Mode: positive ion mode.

{"id": 1, "precursor": 566.4164, "precursor_charge": "1+", "msms": [[195.0370, 22], [195.0593, 2], [196.0399, 14], [268.9530, 3], [295.0092, 2], [310.9965, 4], [311.0240, 1], [311.2953, 1], [312.0022, 2], [329.0068, 7], [330.0099, 12], [353.0396, 4], [354.0490, 5], [371.0553, 45], [372.0575, 73], [394.4103, 9], [425.3994, 46, "C27H53O3+ (loss of C2H8NO4P)"], [505.3739, 2], [548.3972, 11], [548.4294, 9], [549.3481, 2], [566.4195, 100, "C29H61NO7P+ (precursor)"]]}
Assignment: Lipid: LPE 24:0 (C29H60NO7P, [M+H]+). Retention time: 318 s.

{"id": 2, "precursor": 560.4304, "precursor_charge": "1+", "msms": [[161.1323, 16, "C12H17+"], [195.0361, 5], [263.1642, 19, "C16H23O3+"], [263.2355, 3], [337.2742, 92, "C21H37O3+"], [525.3926, 100, "C34H53O4+ (loss of H2O + NH3)"], [543.4041, 4, "C34H55O5+ (loss of NH3)"], [560.4313, 43, "C34H58NO5+ (precursor)"]]}
Assignment: C34H58NO5+; most likely C34H54O5 as [M+NH4]+. No structure assigned. Class: Prenol lipids. (p = 0.98). Retention time: 326 s.
Chance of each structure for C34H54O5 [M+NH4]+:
- CCCCCC=CCC=CCCCCCCCC(=O)OC(CO)COC(=O)C(C)c1ccc(CC(C)C)cc1 (in silico) (0.07)
- CCCCCC=CCC=CCCCCCCCC(=O)OCC(O)COC(=O)C(C)c1ccc(CC(C)C)cc1 (in silico) (0.04)
- CCCCCC=CCC=CCCCCCCCC(=O)OCC(CO)OC(=O)C(C)c1ccc(CC(C)C)cc1 (in silico) (0.04)
- not listed (0.85)

{"id": 3, "precursor": 726.5048, "precursor_charge": "1+", "msms": [[146.9813, 3, "C2H5NaO4P+"], [184.0717, 2], [521.4576, 5], [543.4371, 12, "C33H60NaO4+ (loss of C5H14NO4P)"], [667.4324, 15, "C35H65NaO8P+ (loss of C3H9N)"], [667.4987, 1], [724.2035, 1], [726.5056, 100, "C38H74NNaO8P+ (precursor)"]]}
Assignment: Lipid PC 30:1 (C38H74NO8P, [M+Na]+); chains and positions are not fixed. (p = 0.98). Retention time: 331 s.

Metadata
Sample origin: Homo sapiens
Method: QTOF positive mode
Clinical group: treatment-resistant depression
Time: about 3 weeks, before tenth ECT
Treatment: electroconvulsive therapy
Material: blood plasma
Title: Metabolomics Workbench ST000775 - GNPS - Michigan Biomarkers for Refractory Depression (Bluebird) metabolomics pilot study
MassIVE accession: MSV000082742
